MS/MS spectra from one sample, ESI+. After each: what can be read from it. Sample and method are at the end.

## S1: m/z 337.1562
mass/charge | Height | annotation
160.076 | 100 | C10H10NO+
337.156 | 65 | C20H21N2O3+ precursor
319.145 | 46 | C20H19N2O2+ (H2O lost)
132.045 | 26 | C8H6NO+
178.051 | 21 | C9H8NO3+
301.135 | 16 | C20H17N2O+ (2 H2O lost)
132.081 | 12 | C9H10N+
273.140 | 9 | C19H17N2+ (CH2O2 + H2O lost)
306.133 | 8 | 
319.073 | 7 | 
146.061 | 7 | C9H8NO+
291.149 | 6 | 
150.056 | 5 | C8H8NO2+
160.041 | 5 | C9H6NO2+
135.081 | 5 | C9H11O+
287.165 | 5 | 
144.081 | 5 | C10H10N+
261.139 | 4 | C18H17N2+ (C2H4O3 lost)
130.066 | 4 | C9H8N+
125.097 | 3 | 
118.066 | 3 | 
97.102 | 3 | 
156.081 | 3 | 
Identity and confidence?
Likely formula C20H20N2O3 ([M+H]+, ion C20H21N2O3+). (p = 0.84). Eluted at 325 s.

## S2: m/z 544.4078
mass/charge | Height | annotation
103.076 | 100 | C5H11O2+
117.092 | 96 | C6H13O2+
161.118 | 49 | C8H17O3+
175.134 | 31 | C9H19O3+
219.160 | 28 | C11H23O4+
115.076 | 22 | C6H11O2+
101.061 | 21 | C5H9O2+
233.176 | 10 | C12H25O4+
277.202 | 8 | C14H29O5+
527.380 | 6 | 
99.081 | 6 | C6H11O+
101.097 | 6 | C6H13O+
87.081 | 4 | 
159.102 | 3 | 
97.066 | 3 | 
Annotation?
Likely formula C26H54O10 ([M+NH4]+, ion C26H58NO10+). (p = 0.99). Eluted at 325 s.
Candidates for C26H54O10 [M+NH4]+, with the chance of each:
- CC(O)COC(C)COC(C)COC(C)COC(C)COC(C)COC(C)COC(C)COCCO (in silico) 15%
- CCOCC(O)COC(C)COC(C)COC(C)COC(C)COC(C)COC(C)COC(C)CO 5%
- CC(CO)OCC(C)OCC(C)OCC(C)OCC(C)OCC(C)OCC(C)OCC(C)OCCO (in silico) 5%
- something else 75%

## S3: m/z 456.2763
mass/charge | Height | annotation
420.255 | 100 | C27H34NO3+ (2 H2O lost)
456.276 | 94 | C27H38NO5+ precursor
189.165 | 75 | C14H21+
232.098 | 27 | C13H14NO3+
438.266 | 18 | C27H36NO4+ (H2O lost)
276.124 | 18 | C15H18NO4+
202.087 | 16 | C12H12NO2+
244.098 | 16 | C14H14NO3+
250.108 | 16 | C13H16NO4+
262.109 | 15 | C14H16NO4+
402.244 | 15 | C27H32NO2+ (3 H2O lost)
234.077 | 13 | C12H12NO4+
187.149 | 12 | C14H19+
133.102 | 10 | C10H13+
216.066 | 9 | C12H10NO3+
258.114 | 9 | C15H16NO3+
105.071 | 7 | C8H9+
252.088 | 6 | C12H14NO5+
234.113 | 6 | C13H16NO3+
119.086 | 5 | C9H11+
216.102 | 5 | 
166.051 | 5 | C8H8NO3+
95.086 | 5 | C7H11+
136.040 | 5 | C7H6NO2+
147.118 | 5 | C11H15+
150.019 | 5 | C7H4NO3+
149.133 | 5 | C11H17+
173.133 | 4 | C13H17+
81.071 | 4 | 
220.097 | 3 | 
214.087 | 3 | 
107.086 | 3 | 
Best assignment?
The ion is C27H38NO5+. (p = 1.00). Eluted at 325 s.

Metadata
Organism or sample type: Epicoccum nigrum
Acquired on: Q Exactive
Preparation in this study: Crude extracts of 1 L cultures grown for 1 week; analysed on a Q Exactive mass spectrometer.
Time: 1 week
Strain: cf0051
Material: crude extract of culture
Setting: dark
Dataset: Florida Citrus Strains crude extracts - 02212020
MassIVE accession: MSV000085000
